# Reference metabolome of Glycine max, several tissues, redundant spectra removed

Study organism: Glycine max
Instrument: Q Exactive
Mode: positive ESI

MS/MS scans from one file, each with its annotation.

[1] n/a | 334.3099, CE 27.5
98.060:1000[C5H8NO+] 72.081:862[C4H10N+] 334.310:862[C22H40NO+ precursor] 55.055:527[C4H7+] 69.070:202[C5H9+] 70.065:152[C4H8N+] 67.054:120[C5H7+] 126.091:111[C7H12NO+] 140.106:109[C8H14NO+] 81.070:100[C6H9+] 95.085:96[C7H11+] 154.123:91[C9H16NO+] 168.138:33 182.154:28 109.101:26 83.085:25 79.054:23 196.169:21
Composition C22H40NO+; not identified further. Likely class: Pyrrolidines.

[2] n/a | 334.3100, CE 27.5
334.310:1000[C22H40NO+ precursor] 98.060:906[C5H8NO+] 72.081:897[C4H10N+] 55.055:737[C4H7+] 70.065:247[C4H8N+] 69.070:125[C5H9+] 140.107:107[C8H14NO+] 126.091:101[C7H12NO+] 67.054:94[C5H7+] 81.070:82[C6H9+] 193.129:63 88.967:56 56.073:46
Composition C22H40NO+; not identified further.

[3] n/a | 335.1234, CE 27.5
160.075:1000[C10H10NO+] 84.044:631[C4H6NO+] 206.081:337 147.044:325[C9H7O2+] 189.054:258[C11H9O3+] 132.081:218[C9H10N+] 171.044:200[C11H7O2+] 143.049:164[C10H7O+] 226.086:131[C14H12NO2+] 119.049:128[C8H7O+] 91.054:89[C7H7+] 115.054:81[C9H7+] 335.123:77[C16H19N2O6+ precursor] 130.050:62[C5H8NO3+] 56.050:60[C3H6N+] 104.053:53 105.070:42[C8H9+] 144.065:39 318.096:39 162.076:37 272.091:36[C15H14NO4+ loss of CH5NO2] 131.072:34 81.070:33 109.028:32 102.055:31 146.060:27[C9H8NO+] 93.070:24 70.065:23
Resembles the [M+H]+ spectrum of Golotimod (NC(CCC(=O)NC(Cc1c[nH]c2ccccc12)C(=O)O)C(=O)O, m/z 334.1397); the precursor differs by +O -HN. Formula C16H18N2O6, [M+H]+. The formula is firmer than the structure.

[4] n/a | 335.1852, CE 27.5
105.070:1000[C8H9+] 109.101:995[C8H13+] 271.169:944[C18H23O2+ loss of CH2O2 + H2O] 81.070:859[C6H9+] 67.054:819[C5H7+] 335.185:707[C19H27O5+ precursor] 93.070:696[C7H9+] 95.085:571[C7H11+] 271.060:560 119.086:555[C9H11+] 91.054:523[C7H7+] 289.180:421[C18H25O3+ loss of CH2O2] 107.085:393[C8H11+] 133.101:337[C10H13+] 79.054:307[C6H7+] 307.189:286[C18H27O4+ loss of CO] 137.096:259[C9H13O+] 151.039:259[C8H7O3+] 55.054:258[C4H7+] 131.086:252[C10H11+] 153.091:252[C9H13O2+] 145.101:244[C11H13+] 169.101:206[C13H13+] 317.173:205[C19H25O4+ loss of H2O] 143.086:199[C11H11+] 253.159:167[C18H21O+ loss of CH6O4] 229.159:162[C16H21O+] 157.102:156[C12H13+] 171.118:116 60.056:102 147.117:95[C11H15+] 117.070:85[C9H9+] 159.116:84[C12H15+] 69.033:80[C4H5O+] 109.064:73[C7H9O+] 185.132:73[C14H17+]
Composition C19H27O5+; not identified further.

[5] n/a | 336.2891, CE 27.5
336.289:1000[C21H38NO2+ precursor] 81.070:335[C6H9+] 71.085:329[C5H11+] 69.070:264[C5H9+] 165.127:254[C11H17O+] 55.054:252[C4H7+] 291.231:245[C19H31O2+ loss of C2H7N] 72.044:225[C3H6NO+] 109.065:209[C7H9O+] 93.070:199[C7H9+] 95.085:199[C7H11+] 67.054:194[C5H7+] 92.109:170 79.054:90[C6H7+] 107.085:82[C8H11+] 83.086:78[C6H11+] 238.216:68[C15H28NO+ loss of C6H10O] 89.060:62 109.101:62[C8H13+] 105.070:61[C8H9+] 91.054:60[C7H7+] 99.080:54[C6H11O+] 121.101:49[C9H13+] 97.065:46[C6H9O+] 254.887:45 119.085:42[C9H11+] 57.049:36
Composition C21H38NO2+; not identified further.

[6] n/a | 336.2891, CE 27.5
336.288:1000[C21H38NO2+ precursor] 72.044:775[C3H6NO+] 71.086:251[C5H11+] 81.070:221[C6H9+] 93.070:193[C7H9+] 238.216:183[C15H28NO+ loss of C6H10O] 95.085:178[C7H11+] 291.231:171[C19H31O2+ loss of C2H7N] 109.065:167[C7H9O+] 165.127:158[C11H17O+] 67.054:153[C5H7+] 69.070:145[C5H9+] 55.054:135[C4H7+] 109.101:76[C8H13+] 99.080:74[C6H11O+] 79.054:57[C6H7+] 114.091:51[C6H12NO+] 128.107:49[C7H14NO+] 83.085:47[C6H11+] 119.085:45[C9H11+] 57.070:43[C4H9+] 97.065:41[C6H9O+] 156.138:36[C9H18NO+] 156.041:34 177.036:32 65.948:31 61.954:29
Composition C21H38NO2+; not identified further.

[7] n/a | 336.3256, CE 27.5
81.070:1000[C6H9+] 69.070:873[C5H9+] 95.085:861[C7H11+] 55.055:791[C4H7+] 67.054:738[C5H7+] 89.059:729 83.085:415[C6H11+] 151.096:397 109.101:383[C8H13+] 319.298:342[C22H39O+ loss of NH3] 57.070:335[C4H9+] 97.101:298[C7H13+] 93.070:223[C7H9+] 107.085:193[C8H11+] 119.085:192[C9H11+] 133.101:191[C10H13+] 336.324:187[C22H42NO+ precursor] 91.054:183[C7H7+] 123.116:172[C9H15+] 121.100:105[C9H13+] 79.054:96[C6H7+] 71.085:92[C5H11+] 97.065:92[C6H9O+] 105.070:91[C8H9+] 111.080:85[C7H11O+] 301.289:85[C22H37+ loss of H2O + NH3] 85.101:67[C6H13+] 135.116:65[C10H15+] 142.122:61[C8H16NO+] 53.002:59[C3HO+] 92.109:56 137.096:53[C9H13O+] 139.110:51 86.060:49[C4H8NO+] 176.196:47 114.091:46[C6H12NO+]
Composition C22H42NO+; not identified further.

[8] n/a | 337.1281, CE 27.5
173.096:1000[C12H13O+] 105.070:928[C8H9+] 158.072:703[C11H10O+•] 121.065:623[C8H9O+] 145.101:615[C11H13+] 187.112:346[C13H15O+] 79.054:338[C6H7+] 91.054:292[C7H7+] 215.106:280[C14H15O2+] 159.117:263[C12H15+] 145.065:261[C10H9O+] 93.070:231[C7H9+] 133.065:217[C9H9O+] 131.085:216[C10H11+] 130.078:215[C10H10+•] 95.049:197[C6H7O+] 117.070:194[C9H9+] 155.085:193[C12H11+] 159.080:193[C11H11O+] 55.018:187[C3H3O+] 141.070:157[C11H9+] 172.089:141[C12H12O+•] 97.065:137[C6H9O+] 129.070:137[C10H9+] 169.101:132[C13H13+] 197.096:128[C14H13O+] 67.054:124[C5H7+] 182.072:119[C13H10O+•] 107.049:115[C7H7O+] 154.077:110[C12H10+•] 143.086:107[C11H11+] 69.070:106[C5H9+] 144.093:95 119.085:92[C9H11+] 233.117:53[C14H17O3+] 55.054:51[C4H7+]
Likely formula C17H20O7 ([M+H]+, ion C17H21O7+).

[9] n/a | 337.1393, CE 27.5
120.081:1000[C8H10N+] 130.050:943[C5H8NO3+] 84.044:829[C4H6NO+] 186.091:344[C12H12NO+] 166.086:153[C9H12NO2+] 163.039:86[C9H7O3+] 232.097:83[C13H14NO3+] 319.128:60[C16H19N2O5+ loss of H2O] 103.054:59[C8H7+] 172.060:46[C7H10NO4+] 273.123:44[C15H17N2O3+ loss of CH2O2 + H2O] 56.050:34 107.049:32 79.054:31 231.113:28 91.054:27 291.134:27 131.049:26 277.117:26 135.044:25 185.107:25 215.023:25 89.038:24 320.113:24 197.012:22 337.140:22[C16H21N2O6+ precursor] 67.054:21 81.070:20
Likely formula C16H20N2O6 ([M+H]+, ion C16H21N2O6+). Likely class: Carboxylic acids and derivatives.
Chance of each structure for C16H20N2O6 [M+H]+: CC(=O)NC(CCC(=O)NC(Cc1ccccc1)C(=O)O)C(=O)O (in silico) (0.19) | not listed (0.81)

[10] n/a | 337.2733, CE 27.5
67.054:1000[C5H7+] 81.070:988[C6H9+] 337.272:962[C21H37O3+ precursor] 95.085:713[C7H11+] 55.054:622[C4H7+] 69.070:562[C5H9+] 57.034:456[C3H5O+] 79.054:356[C6H7+] 109.101:309[C8H13+] 93.070:259[C7H9+] 83.085:226[C6H11+] 91.054:105[C7H7+] 133.101:99[C10H13+] 105.070:73[C8H9+] 107.085:67[C8H11+] 119.085:64[C9H11+] 263.236:59[C18H31O+ loss of C3H6O2] 123.117:52[C9H15+] 310.680:49 121.101:47[C9H13+] 85.065:41[C5H9O+] 71.908:38 71.086:37 54.020:35
Composition C21H37O3+; not identified further.

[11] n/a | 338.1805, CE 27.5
85.028:1000[C4H5O2+] 95.085:542[C7H11+] 113.096:369[C7H13O+] 97.028:264[C5H5O2+] 69.034:213[C4H5O+] 145.049:171[C6H9O4+] 127.039:147[C6H7O3+] 61.029:135[C2H5O2+] 81.033:119[C5H5O+] 181.049:114[C9H9O4+] 57.034:74[C3H5O+] 109.028:69[C6H5O2+] 69.070:55[C5H9+] 91.039:53[C3H7O3+] 67.054:49[C5H7+] 99.044:48[C5H7O2+] 73.028:47[C3H5O2+] 71.049:40[C4H7O+] 159.102:37 87.044:36 53.039:33 55.018:29 84.044:29 81.070:27 299.043:25
Likely formula C14H24O8 ([M+NH4]+, ion C14H28NO8+).

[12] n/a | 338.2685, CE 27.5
62.060:1000[C2H8NO+] 116.986:902 134.996:878 292.985:747 320.258:724[C20H34NO2+ loss of H2O] 98.975:612 274.974:583 71.085:340[C5H11+] 338.270:291[C20H36NO3+ precursor] 67.054:280[C5H7+] 81.070:269[C6H9+] 93.070:242[C7H9+] 95.085:221[C7H11+] 55.055:215[C4H7+] 153.007:206 121.101:197[C9H13+] 222.185:187[C14H24NO+] 283.168:185 79.054:177[C6H7+] 119.085:169[C9H11+] 69.070:168[C5H9+] 172.953:160 240.196:157[C14H26NO2+ loss of C6H10O] 91.054:156[C7H7+] 99.080:155[C6H11O+] 56.965:150 107.085:143[C8H11+] 190.965:119 105.070:115[C8H9+] 147.117:105[C11H15+] 151.112:105[C10H15O+] 232.965:100 250.975:97 179.143:90[C12H19O+] 133.101:88[C10H13+] 83.085:81[C6H11+]
Composition C20H36NO3+; not identified further.

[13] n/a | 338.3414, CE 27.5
338.341:1000[C22H44NO+ precursor] 72.081:357[C4H10N+] 57.070:51[C4H9+] 142.123:28[C8H16NO+] 71.085:22[C5H11+] 98.060:20[C5H8NO+] 128.107:19[C7H14NO+] 70.065:11 55.055:9 85.101:8 126.091:8 156.138:8
Likely formula C22H43NO ([M+H]+, ion C22H44NO+). Likely class: Pyrrolidines.

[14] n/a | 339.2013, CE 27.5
71.049:1000[C4H7O+] 81.070:709[C6H9+] 141.127:571[C9H17O+] 67.054:316[C5H7+] 159.138:207[C9H19O2+] 177.148:195[C9H21O3+] 123.117:140[C9H15+] 85.065:129[C5H9O+] 55.054:74[C4H7+] 70.065:72 85.028:68[C4H5O2+] 95.085:62[C7H11+] 79.054:37 116.986:37 120.080:33 57.070:32 98.975:31 147.044:29 134.996:28 69.070:27 136.075:24 56.965:23 69.033:23 97.028:23 99.080:23 164.070:23 84.081:22 86.096:21
Likely formula C15H30O8 ([M+H]+, ion C15H31O8+). Likely class: Fatty Acyls.

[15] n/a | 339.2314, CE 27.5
283.169:1000[C19H23O2+ loss of C4H8] 121.101:595[C9H13+] 119.085:412[C9H11+] 147.117:408[C11H15+] 57.070:286[C4H9+] 133.101:281[C10H13+] 105.070:223[C8H9+] 175.111:210[C12H15O+] 339.230:195[C23H31O2+ precursor] 91.054:92[C7H7+] 93.069:81[C7H9+] 92.102:38 116.985:37 121.064:37 292.986:37 55.054:35 160.088:32 67.054:31 81.070:29 145.100:29 69.070:28 79.054:28 107.085:26 142.077:24 95.085:21 62.060:20
Composition C23H31O2+; not identified further.

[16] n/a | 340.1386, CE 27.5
147.044:1000[C9H7O2+] 178.086:592[C10H12NO2+] 119.049:170[C8H7O+] 121.064:90[C8H9O+] 58.029:79[C2H4NO+] 340.137:62[C16H22NO7+ precursor] 91.054:58[C7H7+] 120.080:21 56.965:20
Likely formula C16H21NO7 ([M+H]+, ion C16H22NO7+). Likely class: Organooxygen compounds.
Chance of each structure for C16H21NO7 [M+H]+: CNC(=O)C=Cc1ccc(OC2OC(CO)C(O)C(O)C2O)cc1 (in silico) (0.21) | not listed (0.79)

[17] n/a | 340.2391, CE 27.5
149.096:1000[C10H13O+] 177.127:664[C12H17O+] 121.065:518[C8H9O+] 161.096:422[C11H13O+] 164.120:267[C11H16O+•] 284.176:206[C19H24O2+•] 72.044:182 137.095:181[C9H13O+] 340.237:137[C23H32O2+ precursor] 67.054:123 119.085:112[C9H11+] 81.070:102 95.085:99 133.101:88[C10H13+] 57.070:40[C4H9+] 93.070:40[C7H9+] 135.080:36[C9H11O+] 109.101:34 306.278:30 79.054:29 149.133:29[C11H17+] 108.057:28 123.117:27 105.069:26[C8H9+] 107.085:24 137.087:23 242.300:23 55.054:22 121.101:22[C9H13+] 147.063:22 58.065:20 66.948:20
C23H32O2, seen as [M]+. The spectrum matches 2,2`-Methylenebis(6-tert-butyl-p-cresol), Cc1cc(Cc2cc(C)cc(C(C)(C)C)c2O)c(O)c(C(C)(C)C)c1 (MSI level 2). Belongs to Benzenoids / Benzene and substituted derivatives.

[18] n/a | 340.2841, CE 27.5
322.273:1000[C20H36NO2+ loss of H2O] 291.231:287[C19H31O2+ loss of CH7NO] 71.086:239[C5H11+] 95.085:237[C7H11+] 81.070:226[C6H9+] 69.070:190[C5H9+] 67.054:166[C5H7+] 93.070:155[C7H9+] 134.996:154 55.054:149[C4H7+] 107.085:144[C8H11+] 109.064:132[C7H9O+] 165.127:126[C11H17O+] 224.200:125[C14H26NO+] 116.985:116 172.952:113 99.080:110[C6H11O+] 98.975:104 109.101:62[C8H13+] 105.070:57[C8H9+] 56.965:54 79.054:54[C6H7+] 57.070:51[C4H9+] 190.962:51 121.101:48[C9H13+] 83.085:47[C6H11+] 92.101:46 292.987:46 293.987:46 119.086:43[C9H11+] 97.065:40[C6H9O+] 175.148:39 58.029:36 198.149:36 275.974:36 98.096:32
Composition C20H38NO3+; not identified further.
